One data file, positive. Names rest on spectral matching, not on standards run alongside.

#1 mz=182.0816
91.0541 (999, C7H7+ loss of C2H5NO3), 95.0499 (429, C6H7O+ loss of C3H5NO2), 97.9682 (234), 107.0490 (207, C7H7O+ loss of C2H5NO2), 113.9641 (178), 118.0638 (99), 119.0494 (806, C8H7O+ loss of CH5NO2), 123.0445 (546), 136.0754 (612, C8H10NO+ loss of CH2O2), 137.0792 (107)
ID: C9H11NO3, [M+H]+: Tyrosine or an isomer (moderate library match). c1cc(CC(N)C(=O)O)ccc1O. Compound class: Organic acids and derivatives / Carboxylic acids and derivatives. Eluted at 0.3 min.

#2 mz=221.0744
109.0110 (102), 117.0577 (44), 124.0215 (39, C6H6NS+ loss of C5H7NO), 136.0215 (208, C7H6NS+ (piece *c1nc2ccccc2s1)), 150.0370 (363, C8H8NS+ loss of C3H5NO), 151.0388 (42), 175.0331 (37, C9H7N2S+ loss of C2H6O), 177.0481 (815, C9H9N2S+ loss of C2H4O), 178.0510 (84), 221.0744 (999, C11H13N2OS+ (precursor))
ID: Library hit: 2-(4-Morpholinyl)benzothiazole; C11H12N2OS; [M+H]+; c1ccc2sc(N3CCOCC3)nc2c1. Class: Organoheterocyclic compounds > Benzothiazoles. Eluted at 4.7 min.

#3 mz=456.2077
132.1027 (194, C6H14NO2+), 144.1017 (112, C7H14NO2+), 210.1128 (279, C11H16NO3+), 212.1276 (179, C11H18NO3+), 230.1392 (713, C11H20NO4+), 231.1421 (105), 258.1357 (490), 276.1438 (999, C12H22NO6+), 277.1474 (142), 438.1959 (104, C18H32NO11+ loss of H2O)
ID: C18H34NO12+; most likely C18H33NO12 as [M+H]+. No structure assigned. Eluted at 0.4 min.
Candidates for C18H33NO12 [M+H]+, with the chance of each: CC(C)CC(NCC1(O)OCC(O)C(OC2OC(CO)C(O)C(O)C2O)C1O)C(=O)O 0.23 | CC(C)CC(NCC1(O)OC(CO)C(OC2OC(CO)C(O)C(O)C2O)C1O)C(=O)O 0.13 | none of these 0.64

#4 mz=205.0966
115.0545 (185, C9H7+ loss of C2H6N2O2), 118.0657 (999, C8H8N+ (piece *c1c[nH]c2ccccc12)), 130.0651 (256, C9H8N+ indolylmethyl (quinolinium)), 132.0808 (365, C9H10N+ (piece *Cc1c[nH]c2ccccc12)), 142.0650 (192, C10H8N+ loss of CH5NO2), 143.0738 (661, C10H9N+•), 144.0801 (511, C10H10N+ loss of CH3NO2), 146.0596 (860, C9H8NO+ loss of C2H5NO), 170.0597 (194, C11H8NO+ loss of H2O + NH3), 188.0708 (182, C11H10NO2+ loss of NH3)
ID: Neutral formula C11H12N2O2 ([M+H]+); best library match Tryptophan, SMILES NC(Cc1c[nH]c2ccccc12)C(=O)O. No standard was run, so an isomer is possible. (Indoles and derivatives). Eluted at 0.9 min.

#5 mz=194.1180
91.0527 (52), 93.0693 (67, C7H9+), 103.0558 (55), 107.0491 (456, C7H7O+ loss of C4H9NO), 108.0523 (71), 119.0852 (59, C9H11+ loss of C2H5NO2), 120.0817 (210, C8H10N+ loss of C3H6O2), 135.0448 (999, C8H7O2+ loss of C3H9N), 136.0468 (56), 194.1164 (88, C11H16NO2+ (precursor))
ID: Ion formula C11H16NO2+; adduct and structure open. Eluted at 3.0 min.
Candidates, with the chance of each: (4-carboxyphenyl)methyl-trimethylazanium, C[N+](C)(C)Cc1ccc(C(=O)O)cc1 as [M]+ 0.14 | 2-phenyl-2-(trimethylazaniumyl)acetate, C[N+](C)(C)C(C(=O)[O-])c1ccccc1 as [M+H]+ 0.03 | C[N+](C)(C)CC(=O)c1ccc(O)cc1 as [M]+ (in silico) 0.03 | none of these 0.80

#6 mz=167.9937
92.0496 (72, C6H6N+ loss of CS2), 108.0030 (43), 109.0107 (243, C6H5S+ loss of CHNS), 110.0179 (100, C6H6S+•), 124.0217 (297, C6H6NS+ loss of CS), 134.0058 (70, C7H4NS+ loss of H2S), 135.0138 (988, C7H5NS+•), 136.0206 (352), 137.0107 (39), 167.9938 (999, C7H6NS2+ (precursor))
ID: Neutral formula C7H5NS2 ([M+H]+); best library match 2-Mercaptobenzothiazole, SMILES s1c(=S)[nH]c2ccccc12. A positional isomer or stereoisomer could give the same spectrum. Compound class: Benzothiazoles. Eluted at 4.4 min.

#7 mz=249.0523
82.0647 (84, C5H8N+), 83.0744 (88), 114.0380 (281, C5H8NS+), 136.0224 (283, C7H6NS+), 199.0445 (106, C12H9NS+•), 201.0482 (308, C11H9N2S+ loss of CH4S), 202.0498 (90), 215.0641 (413, C12H11N2S+ loss of H2S), 216.0715 (999, C12H12N2S+•), 217.0754 (237)
ID: C12H13N2S2+; most likely C12H12N2S2 as [M+H]+. No structure assigned. Likely class: Benzothiazoles. Eluted at 4.4 min.
Candidates for C12H12N2S2 [M+H]+, with the chance of each: c1ccc2sc(SCC3=NCCC3)nc2c1 (in silico) 0.14 | none of these 0.86

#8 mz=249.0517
83.0731 (153), 114.0374 (271, C5H8NS+), 136.0218 (271, C7H6NS+), 187.0408 (89), 199.0419 (106), 201.0483 (357, C11H9N2S+ loss of CH4S), 215.0635 (487, C12H11N2S+ loss of H2S), 216.0715 (999, C12H12N2S+•), 217.0766 (117), 249.0531 (94, C12H13N2S2+ (precursor))
ID: C12H13N2S2+; most likely C12H12N2S2 as [M+H]+. No structure assigned. Likely class: Benzothiazoles. Eluted at 4.3 min.
Candidates for C12H12N2S2 [M+H]+, with the chance of each: c1ccc2sc(SCC3=NCCC3)nc2c1 (in silico) 0.14 | none of these 0.86

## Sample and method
Source given for the study: food metagenome
Acquired on: maXis
Material: food and beverage
Method: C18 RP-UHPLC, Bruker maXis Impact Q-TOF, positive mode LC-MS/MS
Extract: ethanol
Data set: Global Foodomics dataset 3500
MassIVE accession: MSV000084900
